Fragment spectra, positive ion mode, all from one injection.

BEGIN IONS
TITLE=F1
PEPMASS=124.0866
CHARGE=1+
42.0334 999 C2H4N+ (C4H6N2 lost)
42.0670 33
43.0278 42
64.9770 34
66.0340 55 C4H4N+ (C2H6N2 lost)
81.9607 40
83.0603 498 C4H7N2+ (C2H3N lost)
107.0605 145 C6H7N2+ (NH3 lost)
124.0864 647 C6H10N3+ (precursor)
END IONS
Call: Composition C6H10N3+; not identified further. It comes off at 9.5 min.

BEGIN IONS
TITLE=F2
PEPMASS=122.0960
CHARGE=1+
51.0224 199 C4H3+ (C4H9N lost)
53.0381 534 C4H5+ (C4H7N lost)
54.9363 329
66.0459 333
77.0380 461 C6H5+ (C2H7N lost)
78.0468 450 C6H6+•
79.0536 999 C6H7+ (C2H5N lost)
104.0471 202
105.0580 379
120.0779 311
END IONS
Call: Composition C8H12N+; not identified further. It comes off at 9.5 min.

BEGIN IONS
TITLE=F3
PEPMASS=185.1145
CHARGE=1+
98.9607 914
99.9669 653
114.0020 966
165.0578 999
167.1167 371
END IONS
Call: Not annotated. It comes off at 9.5 min.

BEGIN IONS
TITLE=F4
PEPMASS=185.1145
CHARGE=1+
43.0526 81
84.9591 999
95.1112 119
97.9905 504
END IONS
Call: Unknown. It comes off at 9.5 min.

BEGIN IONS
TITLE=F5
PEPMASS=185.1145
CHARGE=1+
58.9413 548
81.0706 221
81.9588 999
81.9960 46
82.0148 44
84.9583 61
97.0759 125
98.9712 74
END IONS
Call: Unassigned. It comes off at 9.5 min.

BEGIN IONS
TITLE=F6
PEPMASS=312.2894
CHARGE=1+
55.0539 999 C4H7+
57.0691 121 C4H9+
67.0537 368 C5H7+
68.0494 222 C4H6N+
69.0701 589 C5H9+
79.0535 186 C6H7+
81.0694 165 C6H9+
86.0600 145 C4H8NO+
91.0536 163 C7H7+
95.0851 159 C7H11+
END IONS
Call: C19H38NO2+; most likely C19H37NO2 as [M+H]+. No structure assigned. It comes off at 9.5 min.

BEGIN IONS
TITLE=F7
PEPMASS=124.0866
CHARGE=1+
42.0333 881 C2H4N+ (C4H6N2 lost)
66.0319 63
80.0555 45
83.0602 723 C4H7N2+ (C2H3N lost)
94.0636 39
107.0602 27
124.0860 999 C6H10N3+ (precursor)
END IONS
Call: Composition C6H10N3+; not identified further. It comes off at 9.5 min.

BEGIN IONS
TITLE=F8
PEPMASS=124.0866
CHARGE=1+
42.0335 999 C2H4N+ (C4H6N2 lost)
66.0332 86 C4H4N+ (C2H6N2 lost)
69.0339 59
83.0597 506 C4H7N2+ (C2H3N lost)
107.0588 60
124.0867 927 C6H10N3+ (precursor)
END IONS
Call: Composition C6H10N3+; not identified further. It comes off at 9.5 min.

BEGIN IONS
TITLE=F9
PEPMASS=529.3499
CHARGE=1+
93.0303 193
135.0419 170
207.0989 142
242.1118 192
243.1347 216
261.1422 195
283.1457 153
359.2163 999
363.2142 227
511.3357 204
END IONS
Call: Not annotated. It comes off at 9.5 min.

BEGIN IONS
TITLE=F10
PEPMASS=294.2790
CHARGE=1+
41.0380 216 C3H5+
44.0127 231 CH2NO+
57.0683 161
67.0536 180 C5H7+
69.0693 999 C5H9+
86.0589 201 C4H8NO+
107.0839 140
112.9905 245
147.1161 140 C11H15+ (C8H21NO lost)
294.2781 169 C19H36NO+ (precursor)
END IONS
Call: Composition C19H36NO+; not identified further. It comes off at 9.6 min.
Candidates for C19H35NO [M+H]+, with the chance of each: 0.14 CCCCCCC1CCC2CCCCC23CCC(CO)N13 | 0.86 none of these

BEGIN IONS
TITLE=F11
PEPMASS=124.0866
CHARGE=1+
42.0332 869 C2H4N+ (C4H6N2 lost)
43.0367 55
54.0336 77 C3H4N+ (C3H6N2 lost)
55.0027 42
55.0541 43 C4H7+ (C2H3N3 lost)
83.0604 770 C4H7N2+ (C2H3N lost)
107.0606 131 C6H7N2+ (NH3 lost)
118.9975 47
124.0868 999 C6H10N3+ (precursor)
END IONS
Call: Composition C6H10N3+; not identified further. It comes off at 9.6 min.

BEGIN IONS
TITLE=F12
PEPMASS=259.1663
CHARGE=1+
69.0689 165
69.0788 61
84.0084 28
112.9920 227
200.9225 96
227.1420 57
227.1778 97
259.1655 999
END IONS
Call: No confident match or formula. It comes off at 9.6 min.

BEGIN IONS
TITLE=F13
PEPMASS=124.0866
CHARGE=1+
42.0332 999 C2H4N+ (C4H6N2 lost)
55.0540 42 C4H7+ (C2H3N3 lost)
55.9344 79
79.0535 35
83.0604 650 C4H7N2+ (C2H3N lost)
84.0619 48
91.0536 45
107.0599 190 C6H7N2+ (NH3 lost)
124.0868 932 C6H10N3+ (precursor)
END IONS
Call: Composition C6H10N3+; not identified further. It comes off at 9.6 min.

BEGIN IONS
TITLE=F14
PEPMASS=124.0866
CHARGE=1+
42.0333 974 C2H4N+ (C4H6N2 lost)
55.9342 35
59.0602 49 C2H7N2+ (C4H3N lost)
66.0335 88 C4H4N+ (C2H6N2 lost)
83.0605 999 C4H7N2+ (C2H3N lost)
124.0872 663 C6H10N3+ (precursor)
END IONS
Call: Composition C6H10N3+; not identified further. It comes off at 9.6 min.

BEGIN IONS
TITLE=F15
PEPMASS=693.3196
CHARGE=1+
130.0654 249 C9H8N+
134.0966 152 C9H12N+
145.0756 31
157.0751 208 C10H9N2+
255.1003 250 C16H15O3+
318.1598 257 C20H20N3O+
346.1550 999 C21H20N3O2+
348.1684 36
475.2114 33
END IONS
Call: C42H41N6O4+; most likely C42H40N6O4 as [M+H]+. No structure assigned. It comes off at 9.7 min.
Candidates for C42H40N6O4 [M+H]+, with the chance of each: 0.41 Ditryptophenaline, CN1C(=O)C2CC3(C45CC6C(=O)N(C)C(Cc7ccccc7)C(=O)N6C4Nc4ccccc45)c4ccccc4NC3N2C(=O)C1Cc1ccccc1 | 0.20 CN1C(=O)C(Cc2cn(C34CC5C(=O)N(C)C(Cc6ccccc6)C(=O)N5C3Nc3ccccc34)c3ccccc23)NC(=O)C1Cc1ccccc1 | 0.05 CN1C(=O)C(Cc2c[nH]c3cc(C45CC6C(=O)N(C)C(Cc7ccccc7)C(=O)N6C4Nc4ccccc45)ccc23)NC(=O)C1Cc1ccccc1 | 0.34 none of these

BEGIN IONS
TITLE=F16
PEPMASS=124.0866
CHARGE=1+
42.0330 999 C2H4N+ (C4H6N2 lost)
55.9342 52
66.0319 52
83.0604 516 C4H7N2+ (C2H3N lost)
124.0869 414 C6H10N3+ (precursor)
END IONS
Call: Composition C6H10N3+; not identified further. It comes off at 9.7 min.

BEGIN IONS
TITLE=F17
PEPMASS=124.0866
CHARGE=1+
42.0334 105 C2H4N+ (C4H6N2 lost)
67.9348 6
68.9811 13
82.0644 21 C5H8N+ (CH2N2 lost)
83.0601 125 C4H7N2+ (C2H3N lost)
124.0864 999 C6H10N3+ (precursor)
END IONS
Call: Composition C6H10N3+; not identified further. It comes off at 9.7 min.

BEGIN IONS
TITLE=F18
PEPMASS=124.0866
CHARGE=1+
42.0330 819 C2H4N+ (C4H6N2 lost)
56.0481 65
66.0340 100 C4H4N+ (C2H6N2 lost)
80.0492 27
83.0604 720 C4H7N2+ (C2H3N lost)
95.0239 39
107.0592 180 C6H7N2+ (NH3 lost)
124.0869 999 C6H10N3+ (precursor)
END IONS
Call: Composition C6H10N3+; not identified further. It comes off at 9.8 min.

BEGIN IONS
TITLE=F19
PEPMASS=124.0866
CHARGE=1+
42.0337 999 C2H4N+ (C4H6N2 lost)
55.9340 38
66.0335 114 C4H4N+ (C2H6N2 lost)
67.9345 37
68.0487 35
83.0605 664 C4H7N2+ (C2H3N lost)
107.0602 92 C6H7N2+ (NH3 lost)
124.0869 591 C6H10N3+ (precursor)
END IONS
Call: Composition C6H10N3+; not identified further. It comes off at 9.8 min.

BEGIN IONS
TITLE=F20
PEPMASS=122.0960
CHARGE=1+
53.0383 40 C4H5+ (C4H7N lost)
77.0386 76 C6H5+ (C2H7N lost)
79.0535 201 C6H7+ (C2H5N lost)
81.0700 58 C6H9+ (C2H3N lost)
93.0567 88 C6H7N+•
105.0714 25
106.0644 33 C7H8N+ (CH4 lost)
107.0732 93 C7H9N+•
120.0822 23
122.0965 999 C8H12N+ (precursor)
END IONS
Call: C8H12N+; most likely C8H11N as [M+H]+. No structure assigned. It comes off at 9.8 min.
Candidates for C8H11N [M+H]+, with the chance of each: 0.48 2,4,6-Trimethylpyridine, Cc1cc(C)nc(C)c1 | 0.06 2,3,6-trimethylpyridine, Cc1ccc(C)c(C)n1 | 0.46 none of these

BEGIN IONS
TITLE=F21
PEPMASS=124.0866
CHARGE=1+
42.0332 999 C2H4N+ (C4H6N2 lost)
66.0333 40 C4H4N+ (C2H6N2 lost)
67.9347 64
83.0601 514 C4H7N2+ (C2H3N lost)
107.0589 64
124.0866 371 C6H10N3+ (precursor)
END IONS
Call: Composition C6H10N3+; not identified further. It comes off at 9.8 min.

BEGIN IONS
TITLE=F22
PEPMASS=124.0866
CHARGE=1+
42.0334 999 C2H4N+ (C4H6N2 lost)
43.0552 70
66.0331 138 C4H4N+ (C2H6N2 lost)
70.9799 39
83.0604 802 C4H7N2+ (C2H3N lost)
107.0598 186 C6H7N2+ (NH3 lost)
124.0865 822 C6H10N3+ (precursor)
END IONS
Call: Composition C6H10N3+; not identified further. It comes off at 9.8 min.

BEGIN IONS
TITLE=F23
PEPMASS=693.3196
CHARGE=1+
130.0652 161 C9H8N+
134.0962 199 C9H12N+
157.0755 286 C10H9N2+
255.0979 169 C12H11N6O+
318.1598 295 C20H20N3O+
346.1184 55 C20H16N3O3+
346.1548 999 C21H20N3O2+
347.1563 82
348.1691 57 C21H22N3O2+
475.2109 62 C30H27N4O2+
END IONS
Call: C42H41N6O4+; most likely C42H40N6O4 as [M+H]+. No structure assigned. It comes off at 9.9 min.
Candidates for C42H40N6O4 [M+H]+, with the chance of each: 0.41 Ditryptophenaline, CN1C(=O)C2CC3(C45CC6C(=O)N(C)C(Cc7ccccc7)C(=O)N6C4Nc4ccccc45)c4ccccc4NC3N2C(=O)C1Cc1ccccc1 | 0.20 CN1C(=O)C(Cc2cn(C34CC5C(=O)N(C)C(Cc6ccccc6)C(=O)N5C3Nc3ccccc34)c3ccccc23)NC(=O)C1Cc1ccccc1 | 0.05 CN1C(=O)C(Cc2c[nH]c3cc(C45CC6C(=O)N(C)C(Cc7ccccc7)C(=O)N6C4Nc4ccccc45)ccc23)NC(=O)C1Cc1ccccc1 | 0.34 none of these

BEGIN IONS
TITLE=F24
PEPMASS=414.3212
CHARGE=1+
60.0443 76 C2H6NO+
71.0851 72 C5H11+
74.0228 111 C2H4NO2+
81.0696 82 C6H9+
98.0592 101 C5H8NO+
116.0709 285 C5H10NO2+
134.0810 999 C5H12NO3+
152.0902 130
396.3109 285 C23H42NO4+ (H2O lost)
414.3241 118 C23H44NO5+ (precursor)
END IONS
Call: C23H44NO5+; most likely C23H43NO5 as [M+H]+. No structure assigned. It comes off at 9.9 min.

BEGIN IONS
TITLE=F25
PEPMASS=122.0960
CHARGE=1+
55.9344 12
77.0369 73
79.0542 138 C6H7+ (C2H5N lost)
79.0933 8
81.0702 118 C6H9+ (C2H3N lost)
106.0633 101
107.0724 140 C7H9N+•
107.1284 6
120.0775 48
122.0967 999 C8H12N+ (precursor)
END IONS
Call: Composition C8H12N+; not identified further. It comes off at 9.9 min.

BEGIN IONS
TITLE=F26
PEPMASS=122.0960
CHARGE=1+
41.0378 480 C3H5+ (C5H7N lost)
42.0325 191
51.0218 242
53.0375 309 C4H5+ (C4H7N lost)
54.0330 282 C3H4N+ (C5H8 lost)
65.0384 284 C5H5+ (C3H7N lost)
77.0380 855 C6H5+ (C2H7N lost)
79.0536 999 C6H7+ (C2H5N lost)
106.0654 603 C7H8N+ (CH4 lost)
120.0777 150
END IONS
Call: C8H12N+; most likely C8H11N as [M+H]+. No structure assigned. It comes off at 9.9 min.
Candidates for C8H11N [M+H]+, with the chance of each: 0.28 2,4,6-Trimethylpyridine, Cc1cc(C)nc(C)c1 | 0.06 2,3,6-trimethylpyridine, Cc1ccc(C)c(C)n1 | 0.04 2,3,5-Trimethylpyridine, Cc1cnc(C)c(C)c1 | 0.62 none of these

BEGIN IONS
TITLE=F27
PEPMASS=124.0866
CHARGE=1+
42.0330 161 C2H4N+ (C4H6N2 lost)
45.0133 13
55.0537 19 C4H7+ (C2H3N3 lost)
67.9352 13
83.0600 133 C4H7N2+ (C2H3N lost)
105.0687 16
107.0606 16 C6H7N2+ (NH3 lost)
124.0866 999 C6H10N3+ (precursor)
END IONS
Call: Composition C6H10N3+; not identified further. It comes off at 9.9 min.

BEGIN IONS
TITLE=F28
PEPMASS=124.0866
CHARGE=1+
42.0331 999 C2H4N+ (C4H6N2 lost)
66.0331 78 C4H4N+ (C2H6N2 lost)
83.0601 519 C4H7N2+ (C2H3N lost)
107.0602 77 C6H7N2+ (NH3 lost)
124.0865 638 C6H10N3+ (precursor)
END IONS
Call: Composition C6H10N3+; not identified further. It comes off at 9.9 min.

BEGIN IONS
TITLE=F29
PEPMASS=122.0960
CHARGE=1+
42.0340 59 C2H4N+ (C6H8 lost)
53.0381 41 C4H5+ (C4H7N lost)
77.0387 214 C6H5+ (C2H7N lost)
79.0542 683 C6H7+ (C2H5N lost)
79.1014 22
93.0550 86
93.0704 128 C7H9+ (CH3N lost)
94.0633 107
107.0718 56
122.0962 999 C8H12N+ (precursor)
END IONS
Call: Composition C8H12N+; not identified further. It comes off at 9.9 min.

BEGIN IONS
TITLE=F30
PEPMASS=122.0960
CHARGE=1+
51.0216 90
53.0370 265
55.0519 44
66.0456 327
77.0387 999 C6H5+ (C2H7N lost)
78.0336 72 C5H4N+ (C3H8 lost)
79.0534 85 C6H7+ (C2H5N lost)
94.0640 192 C6H8N+ (C2H4 lost)
105.0687 123 C8H9+ (NH3 lost)
106.0642 701 C7H8N+ (CH4 lost)
END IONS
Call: C8H12N+; most likely C8H11N as [M+H]+. No structure assigned. It comes off at 9.9 min.
Candidates for C8H11N [M+H]+, with the chance of each: 0.07 2,4,6-Trimethylpyridine, Cc1cc(C)nc(C)c1 | 0.04 2,3,6-trimethylpyridine, Cc1ccc(C)c(C)n1 | 0.89 none of these

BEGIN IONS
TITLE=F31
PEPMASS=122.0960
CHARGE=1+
41.0383 378 C3H5+ (C5H7N lost)
53.0386 235 C4H5+ (C4H7N lost)
65.0391 56 C5H5+ (C3H7N lost)
67.0545 71 C5H7+ (C3H5N lost)
77.0382 999 C6H5+ (C2H7N lost)
77.0624 44
78.0175 181
79.0543 615 C6H7+ (C2H5N lost)
80.0492 169 C5H6N+ (C3H6 lost)
106.0652 334 C7H8N+ (CH4 lost)
END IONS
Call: C8H12N+; most likely C8H11N as [M+H]+. No structure assigned. Class: Pyridines and derivatives. It comes off at 10.0 min.
Candidates for C8H11N [M+H]+, with the chance of each: 0.28 2,4,6-Trimethylpyridine, Cc1cc(C)nc(C)c1 | 0.06 2,3,6-trimethylpyridine, Cc1ccc(C)c(C)n1 | 0.04 2,3,5-Trimethylpyridine, Cc1cnc(C)c(C)c1 | 0.62 none of these

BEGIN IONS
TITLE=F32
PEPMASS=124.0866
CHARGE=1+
42.0331 747 C2H4N+ (C4H6N2 lost)
66.0342 41 C4H4N+ (C2H6N2 lost)
81.9368 33
83.0606 524 C4H7N2+ (C2H3N lost)
94.0278 32
107.0617 44
124.0870 999 C6H10N3+ (precursor)
END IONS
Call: Composition C6H10N3+; not identified further. It comes off at 10.1 min.

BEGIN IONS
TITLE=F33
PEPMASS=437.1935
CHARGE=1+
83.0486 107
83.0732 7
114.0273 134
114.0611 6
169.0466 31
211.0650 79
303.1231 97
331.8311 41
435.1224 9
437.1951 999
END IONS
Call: Unknown. It comes off at 10.1 min.

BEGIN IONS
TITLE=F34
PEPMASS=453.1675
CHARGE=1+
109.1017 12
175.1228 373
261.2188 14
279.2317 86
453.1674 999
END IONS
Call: No annotation. It comes off at 10.2 min.

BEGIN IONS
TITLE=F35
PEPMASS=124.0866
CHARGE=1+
42.0331 999 C2H4N+ (C4H6N2 lost)
83.0604 618 C4H7N2+ (C2H3N lost)
107.0593 37
124.0870 801 C6H10N3+ (precursor)
END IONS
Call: Composition C6H10N3+; not identified further. It comes off at 10.2 min.

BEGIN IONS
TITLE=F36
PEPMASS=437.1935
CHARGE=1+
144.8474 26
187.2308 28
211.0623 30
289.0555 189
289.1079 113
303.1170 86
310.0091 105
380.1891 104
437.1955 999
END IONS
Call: No confident match or formula. It comes off at 10.2 min.

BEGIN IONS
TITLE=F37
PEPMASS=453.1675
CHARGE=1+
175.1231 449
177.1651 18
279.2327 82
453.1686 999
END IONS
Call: Unknown. It comes off at 10.2 min.

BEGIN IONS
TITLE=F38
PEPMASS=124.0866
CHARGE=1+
42.0334 999 C2H4N+ (C4H6N2 lost)
66.0324 78
83.0605 660 C4H7N2+ (C2H3N lost)
107.0596 63 C6H7N2+ (NH3 lost)
124.0867 460 C6H10N3+ (precursor)
END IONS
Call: Composition C6H10N3+; not identified further. It comes off at 10.2 min.

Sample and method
Organism: Aspergillus section Flavi
Instrument: Agilent Quadrupole Time-of-Flight LC/MS
This injection: medium: Czapek yeast agar (CYA); time: 7 days; extract: isopropanol:ethyl acetate (1:3) with 1% formic acid; material: agar culture plugs
Study: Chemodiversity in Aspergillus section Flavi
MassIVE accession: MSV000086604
